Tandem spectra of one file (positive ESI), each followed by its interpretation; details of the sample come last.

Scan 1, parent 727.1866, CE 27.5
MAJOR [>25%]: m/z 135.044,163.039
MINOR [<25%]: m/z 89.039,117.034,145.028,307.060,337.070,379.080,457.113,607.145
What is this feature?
Likely formula C35H34O17 ([M+H]+, ion C35H35O17+).
Peak assignments: 607.145 = C31H27O13+; 457.113 = C23H21O10+; 337.070 = C19H13O6+; 307.060 = C18H11O5+; 163.039 = C9H7O3+; 145.028 = C9H5O2+; 135.044 = C8H7O2+; 117.034 = C8H5O+; 89.039 = C7H5+

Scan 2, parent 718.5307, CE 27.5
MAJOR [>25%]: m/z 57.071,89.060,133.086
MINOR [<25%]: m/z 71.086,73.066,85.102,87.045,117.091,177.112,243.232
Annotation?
Likely formula C35H72O13 ([M+NH4]+, ion C35H76NO13+). Likely class: Organooxygen compounds.
Peak assignments: 243.232 = C15H31O2+; 177.112 = C8H17O4+; 133.086 = C6H13O3+; 117.091 = C6H13O2+; 89.060 = C4H9O2+; 87.045 = C4H7O2+; 85.102 = C6H13+; 73.066 = C4H9O+; 71.086 = C5H11+; 57.071 = C4H9+
Candidates for C35H72O13 [M+NH4]+, with the chance of each: CCCCCCCCCCCOCCOCCOCCOCCOCCOCCOCCOCCOCCOCCOCCOCCO 48%; something else 52%

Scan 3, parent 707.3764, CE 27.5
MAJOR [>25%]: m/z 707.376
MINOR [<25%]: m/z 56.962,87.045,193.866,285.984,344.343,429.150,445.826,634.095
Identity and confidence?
No annotation.

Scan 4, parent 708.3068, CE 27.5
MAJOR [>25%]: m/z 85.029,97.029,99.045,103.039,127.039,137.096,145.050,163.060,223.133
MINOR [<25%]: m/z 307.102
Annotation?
Ion formula C31H50NO17+; adduct and structure open. Likely class: Saccharolipids.
Peak assignments: 223.133 = C13H19O3+; 163.060 = C6H11O5+; 145.050 = C6H9O4+; 137.096 = C9H13O+; 127.039 = C6H7O3+; 103.039 = C4H7O3+; 99.045 = C5H7O2+; 97.029 = C5H5O2+; 85.029 = C4H5O2+

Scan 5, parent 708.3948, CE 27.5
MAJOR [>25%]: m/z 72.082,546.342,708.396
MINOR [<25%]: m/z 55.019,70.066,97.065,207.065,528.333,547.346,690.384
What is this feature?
Unassigned.

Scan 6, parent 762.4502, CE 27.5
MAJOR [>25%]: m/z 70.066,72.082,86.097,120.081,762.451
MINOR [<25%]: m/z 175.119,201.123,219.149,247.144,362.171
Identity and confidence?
Ion formula C36H60N9O9+; adduct and structure open.
Peak assignments: 762.451 = C36H60N9O9+ (precursor); 247.144 = C14H19N2O2+; 219.149 = C13H19N2O+; 201.123 = C9H17N2O3+; 175.119 = C6H15N4O2+; 120.081 = C8H10N+; 86.097 = C5H12N+; 72.082 = C4H10N+; 70.066 = C4H8N+

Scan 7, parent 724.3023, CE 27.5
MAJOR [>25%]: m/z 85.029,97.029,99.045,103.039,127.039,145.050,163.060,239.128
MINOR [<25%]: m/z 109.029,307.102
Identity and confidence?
Level 4: C31H50NO18+.
Peak assignments: 307.102 = C12H19O9+; 239.128 = C13H19O4+; 163.060 = C6H11O5+; 145.050 = C6H9O4+; 127.039 = C6H7O3+; 109.029 = C6H5O2+; 103.039 = C4H7O3+; 99.045 = C5H7O2+; 97.029 = C5H5O2+; 85.029 = C4H5O2+

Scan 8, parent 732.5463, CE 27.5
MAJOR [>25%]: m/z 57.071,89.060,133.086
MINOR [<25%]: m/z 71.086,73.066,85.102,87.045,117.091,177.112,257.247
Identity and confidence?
Likely formula C36H74O13 ([M+NH4]+, ion C36H78NO13+). Likely class: Organooxygen compounds.
Peak assignments: 257.247 = C16H33O2+; 177.112 = C8H17O4+; 133.086 = C6H13O3+; 117.091 = C6H13O2+; 89.060 = C4H9O2+; 87.045 = C4H7O2+; 85.102 = C6H13+; 73.066 = C4H9O+; 71.086 = C5H11+; 57.071 = C4H9+
Candidates for C36H74O13 [M+NH4]+, with the chance of each: CCCCCCCCCCCCOCCOCCOCCOCCOCCOCCOCCOCCOCCOCCOCCOCCO 46%; something else 54%

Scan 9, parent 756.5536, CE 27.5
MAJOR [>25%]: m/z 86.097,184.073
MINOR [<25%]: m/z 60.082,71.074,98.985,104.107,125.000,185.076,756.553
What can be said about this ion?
[M+H]+ of PC 34:3, C42H78NO8P (rule-based lipid annotation). Only the total of carbons and double bonds is known.
Peak assignments: 756.553 = C42H79NO8P+ (precursor); 184.073 = C5H15NO4P+; 125.000 = C2H6O4P+; 86.097 = C5H12N+; 60.082 = C3H10N+

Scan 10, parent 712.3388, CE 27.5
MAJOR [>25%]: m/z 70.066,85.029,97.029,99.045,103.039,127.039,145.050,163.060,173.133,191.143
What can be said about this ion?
Ion formula C31H54NO17+; adduct and structure open. Likely class: Saccharolipids.
Peak assignments: 191.143 = C13H19O+; 173.133 = C13H17+; 163.060 = C6H11O5+; 145.050 = C6H9O4+; 127.039 = C6H7O3+; 103.039 = C4H7O3+; 99.045 = C5H7O2+; 97.029 = C5H5O2+; 85.029 = C4H5O2+

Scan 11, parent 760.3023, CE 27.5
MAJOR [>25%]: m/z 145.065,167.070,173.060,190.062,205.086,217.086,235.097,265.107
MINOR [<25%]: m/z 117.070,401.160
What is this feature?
Putatively Eleutheroside E (C34H46O18, [M+NH4]+): COc1cc(C2OCC3C(c4cc(OC)c(OC5OC(CO)C(O)C(O)C5O)c(OC)c4)OCC23)cc(OC)c1OC1OC(CO)C(O)C(O)C1O Regioisomers cannot be ruled out by MS2. (Lignans, neolignans and related compounds > Lignan glycosides).
Peak assignments: 401.160 = C22H25O7+; 265.107 = C14H17O5+; 235.097 = C13H15O4+; 217.086 = C13H13O3+; 205.086 = C12H13O3+; 190.062 = C11H10O3+•; 173.060 = C11H9O2+; 167.070 = C9H11O3+; 145.065 = C10H9O+; 117.070 = C9H9+

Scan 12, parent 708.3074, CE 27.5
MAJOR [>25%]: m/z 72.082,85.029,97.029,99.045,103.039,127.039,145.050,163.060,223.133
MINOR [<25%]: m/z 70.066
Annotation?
Ion formula C31H50NO17+; adduct and structure open. Likely class: Saccharolipids.
Peak assignments: 223.133 = C13H19O3+; 163.060 = C6H11O5+; 145.050 = C6H9O4+; 127.039 = C6H7O3+; 103.039 = C4H7O3+; 99.045 = C5H7O2+; 97.029 = C5H5O2+; 85.029 = C4H5O2+

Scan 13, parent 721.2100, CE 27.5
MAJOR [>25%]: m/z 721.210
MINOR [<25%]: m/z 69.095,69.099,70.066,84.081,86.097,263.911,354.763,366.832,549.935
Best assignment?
Unknown.

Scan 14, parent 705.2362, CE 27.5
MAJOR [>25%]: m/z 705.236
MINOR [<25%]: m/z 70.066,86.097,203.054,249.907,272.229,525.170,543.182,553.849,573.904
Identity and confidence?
Unassigned.

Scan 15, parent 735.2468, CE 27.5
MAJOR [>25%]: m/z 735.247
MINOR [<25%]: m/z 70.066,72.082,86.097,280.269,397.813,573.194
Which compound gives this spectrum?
Not annotated.

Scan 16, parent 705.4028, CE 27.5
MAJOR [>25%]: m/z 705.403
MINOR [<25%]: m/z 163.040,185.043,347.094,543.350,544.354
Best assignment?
Likely formula C33H62O14 ([M+Na]+, ion C33H62NaO14+). Likely class: Glycerolipids.
Peak assignments: 705.403 = C33H62NaO14+ (precursor); 543.350 = C27H52NaO9+

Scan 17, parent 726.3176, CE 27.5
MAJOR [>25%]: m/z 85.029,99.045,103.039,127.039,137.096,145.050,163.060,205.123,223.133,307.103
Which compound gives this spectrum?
Likely formula C31H48O18 ([M+NH4]+, ion C31H52NO18+). Likely class: Saccharolipids.
Peak assignments: 307.103 = C12H19O9+; 223.133 = C13H19O3+; 205.123 = C13H17O2+; 163.060 = C6H11O5+; 145.050 = C6H9O4+; 137.096 = C9H13O+; 127.039 = C6H7O3+; 103.039 = C4H7O3+; 99.045 = C5H7O2+; 85.029 = C4H5O2+

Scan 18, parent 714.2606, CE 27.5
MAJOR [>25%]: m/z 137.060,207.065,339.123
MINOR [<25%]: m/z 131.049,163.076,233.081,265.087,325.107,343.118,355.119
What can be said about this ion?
Ion formula C32H44NO17+; adduct and structure open.
Peak assignments: 355.119 = C20H19O6+; 343.118 = C19H19O6+; 339.123 = C20H19O5+; 325.107 = C19H17O5+; 265.087 = C17H13O3+; 233.081 = C13H13O4+; 207.065 = C11H11O4+; 163.076 = C10H11O2+; 137.060 = C8H9O2+; 131.049 = C9H7O+

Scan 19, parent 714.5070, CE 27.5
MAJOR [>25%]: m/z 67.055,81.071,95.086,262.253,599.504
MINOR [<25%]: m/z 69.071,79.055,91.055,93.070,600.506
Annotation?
Ion formula C39H73NO8P+; adduct and structure open. Likely class: Glycerophospholipids.
Peak assignments: 262.253 = C18H32N+; 95.086 = C7H11+; 93.070 = C7H9+; 91.055 = C7H7+; 81.071 = C6H9+; 79.055 = C6H7+; 69.071 = C5H9+; 67.055 = C5H7+

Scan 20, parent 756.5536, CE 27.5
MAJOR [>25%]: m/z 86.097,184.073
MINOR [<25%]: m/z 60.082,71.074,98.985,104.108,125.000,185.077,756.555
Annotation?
[M+H]+ of PC 34:3, C42H78NO8P (rule-based lipid annotation). Only the total of carbons and double bonds is known.
Peak assignments: 756.555 = C42H79NO8P+ (precursor); 184.073 = C5H15NO4P+; 125.000 = C2H6O4P+; 86.097 = C5H12N+; 60.082 = C3H10N+

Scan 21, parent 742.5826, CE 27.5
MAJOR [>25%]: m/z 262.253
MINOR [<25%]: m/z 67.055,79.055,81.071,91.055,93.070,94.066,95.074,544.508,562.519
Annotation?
Likely formula C42H79NO9 ([M+H]+, ion C42H80NO9+). Likely class: Sphingolipids.
Peak assignments: 562.519 = C36H68NO3+; 544.508 = C36H66NO2+; 262.253 = C18H32N+; 94.066 = C6H8N+; 93.070 = C7H9+; 91.055 = C7H7+; 81.071 = C6H9+; 79.055 = C6H7+; 67.055 = C5H7+

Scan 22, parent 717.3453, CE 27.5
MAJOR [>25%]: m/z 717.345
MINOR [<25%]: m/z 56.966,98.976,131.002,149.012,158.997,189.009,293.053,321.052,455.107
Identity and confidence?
No confident match or formula.

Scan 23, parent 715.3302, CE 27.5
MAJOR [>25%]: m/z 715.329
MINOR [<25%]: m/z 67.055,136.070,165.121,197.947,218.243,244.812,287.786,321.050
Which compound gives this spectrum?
Unassigned.

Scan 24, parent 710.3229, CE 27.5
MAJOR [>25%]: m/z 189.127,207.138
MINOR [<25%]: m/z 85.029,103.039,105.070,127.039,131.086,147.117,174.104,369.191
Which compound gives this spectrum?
Best formula C31H48O17 as [M+NH4]+; not identified further.
Peak assignments: 369.191 = C19H29O7+; 207.138 = C13H19O2+; 189.127 = C13H17O+; 174.104 = C12H14O+•; 147.117 = C11H15+; 131.086 = C10H11+; 127.039 = C6H7O3+; 105.070 = C8H9+; 103.039 = C4H7O3+; 85.029 = C4H5O2+

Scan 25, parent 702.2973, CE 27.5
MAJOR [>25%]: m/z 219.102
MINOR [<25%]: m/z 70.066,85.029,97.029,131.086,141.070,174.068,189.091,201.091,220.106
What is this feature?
Ion formula C32H48NO16+; adduct and structure open. Likely class: Lignan glycosides.
Peak assignments: 219.102 = C13H15O3+; 201.091 = C13H13O2+; 189.091 = C12H13O2+; 174.068 = C11H10O2+•; 141.070 = C11H9+; 131.086 = C10H11+; 97.029 = C5H5O2+; 85.029 = C4H5O2+

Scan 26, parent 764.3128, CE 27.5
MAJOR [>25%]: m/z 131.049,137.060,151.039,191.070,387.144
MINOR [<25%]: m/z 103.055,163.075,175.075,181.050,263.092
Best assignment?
Likely formula C37H46O16 ([M+NH4]+, ion C37H50NO16+). Likely class: Lignan glycosides.
Peak assignments: 387.144 = C21H23O7+; 263.092 = C14H15O5+; 191.070 = C11H11O3+; 181.050 = C9H9O4+; 175.075 = C11H11O2+; 163.075 = C10H11O2+; 151.039 = C8H7O3+; 137.060 = C8H9O2+; 131.049 = C9H7O+; 103.055 = C8H7+

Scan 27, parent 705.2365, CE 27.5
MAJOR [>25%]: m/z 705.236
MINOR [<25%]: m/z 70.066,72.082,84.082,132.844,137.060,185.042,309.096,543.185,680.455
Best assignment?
No confident match or formula.

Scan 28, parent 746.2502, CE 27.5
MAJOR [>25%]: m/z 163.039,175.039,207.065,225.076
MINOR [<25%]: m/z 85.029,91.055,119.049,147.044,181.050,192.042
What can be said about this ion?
Likely formula C32H40O19 ([M+NH4]+, ion C32H44NO19+).
Peak assignments: 225.076 = C11H13O5+; 207.065 = C11H11O4+; 181.050 = C9H9O4+; 175.039 = C10H7O3+; 163.039 = C9H7O3+; 147.044 = C9H7O2+; 119.049 = C8H7O+; 91.055 = C7H7+; 85.029 = C4H5O2+

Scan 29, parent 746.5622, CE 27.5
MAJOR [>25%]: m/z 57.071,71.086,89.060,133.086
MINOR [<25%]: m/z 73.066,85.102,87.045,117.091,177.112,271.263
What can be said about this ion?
Likely formula C37H76O13 ([M+NH4]+, ion C37H80NO13+). Likely class: Organooxygen compounds.
Peak assignments: 177.112 = C8H17O4+; 133.086 = C6H13O3+; 117.091 = C6H13O2+; 89.060 = C4H9O2+; 87.045 = C4H7O2+; 85.102 = C6H13+; 73.066 = C4H9O+; 71.086 = C5H11+; 57.071 = C4H9+
Candidates for C37H76O13 [M+NH4]+, with the chance of each: CCCCCCCCCCCCCOCCOCCOCCOCCOCCOCCOCCOCCOCCOCCOCCOCCO 30%; CC(C)CCCCCCCCCCOCCOCCOCCOCCOCCOCCOCCOCCOCCOCCOCCOCCO 6%; something else 64%

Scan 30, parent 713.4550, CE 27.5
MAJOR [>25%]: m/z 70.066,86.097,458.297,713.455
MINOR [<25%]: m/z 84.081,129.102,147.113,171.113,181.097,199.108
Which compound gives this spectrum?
Likely formula C33H60N8O9 ([M+H]+, ion C33H61N8O9+). Likely class: Polypeptides.
Peak assignments: 713.455 = C33H61N8O9+ (precursor); 458.297 = C21H40N5O6+; 199.108 = C9H15N2O3+; 181.097 = C9H13N2O2+; 171.113 = C8H15N2O2+; 147.113 = C6H15N2O2+; 129.102 = C6H13N2O+; 86.097 = C5H12N+; 84.081 = C5H10N+; 70.066 = C4H8N+

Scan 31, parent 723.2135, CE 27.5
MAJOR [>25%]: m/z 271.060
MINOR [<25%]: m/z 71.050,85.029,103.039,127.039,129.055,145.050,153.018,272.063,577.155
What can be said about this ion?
Ion formula C33H39O18+; adduct and structure open. Likely class: Flavonoids.
Peak assignments: 271.060 = C15H11O5+; 153.018 = C7H5O4+; 127.039 = C6H7O3+; 85.029 = C4H5O2+

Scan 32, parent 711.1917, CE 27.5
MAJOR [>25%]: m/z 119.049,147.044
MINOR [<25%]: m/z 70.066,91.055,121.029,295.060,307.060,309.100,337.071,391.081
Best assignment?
Likely formula C35H34O16 ([M+H]+, ion C35H35O16+). Likely class: Flavonoids.
Peak assignments: 391.081 = C22H15O7+; 337.071 = C19H13O6+; 295.060 = C17H11O5+; 147.044 = C9H7O2+; 119.049 = C8H7O+; 91.055 = C7H7+

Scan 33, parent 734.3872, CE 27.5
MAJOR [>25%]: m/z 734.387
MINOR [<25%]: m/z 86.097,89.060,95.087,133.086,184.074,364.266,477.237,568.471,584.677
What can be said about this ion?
Not annotated.

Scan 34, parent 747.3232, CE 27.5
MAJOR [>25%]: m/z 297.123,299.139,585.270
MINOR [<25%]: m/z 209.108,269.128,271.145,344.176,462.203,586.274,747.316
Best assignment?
Unassigned.

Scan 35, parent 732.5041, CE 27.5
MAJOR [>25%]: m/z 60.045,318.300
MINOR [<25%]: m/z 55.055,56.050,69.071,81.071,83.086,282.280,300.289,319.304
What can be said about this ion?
No annotation.

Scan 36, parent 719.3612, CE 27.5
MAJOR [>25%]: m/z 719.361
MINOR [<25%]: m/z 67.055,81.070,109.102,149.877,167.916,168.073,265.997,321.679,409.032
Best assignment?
No confident match or formula.

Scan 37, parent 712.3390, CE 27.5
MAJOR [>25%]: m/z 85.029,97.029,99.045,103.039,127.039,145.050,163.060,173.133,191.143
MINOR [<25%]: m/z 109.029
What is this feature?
Likely formula C31H50O17 ([M+NH4]+, ion C31H54NO17+). Likely class: Saccharolipids.
Peak assignments: 191.143 = C13H19O+; 173.133 = C13H17+; 163.060 = C6H11O5+; 145.050 = C6H9O4+; 127.039 = C6H7O3+; 109.029 = C6H5O2+; 103.039 = C4H7O3+; 99.045 = C5H7O2+; 97.029 = C5H5O2+; 85.029 = C4H5O2+

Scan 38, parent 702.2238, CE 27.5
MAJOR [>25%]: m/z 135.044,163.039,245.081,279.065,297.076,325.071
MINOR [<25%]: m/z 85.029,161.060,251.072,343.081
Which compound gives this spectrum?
Likely formula C30H36O18 ([M+NH4]+, ion C30H40NO18+).
Peak assignments: 343.081 = C18H15O7+; 325.071 = C18H13O6+; 297.076 = C17H13O5+; 279.065 = C17H11O4+; 251.072 = C16H11O3+; 245.081 = C14H13O4+; 163.039 = C9H7O3+; 161.060 = C10H9O2+; 135.044 = C8H7O2+; 85.029 = C4H5O2+
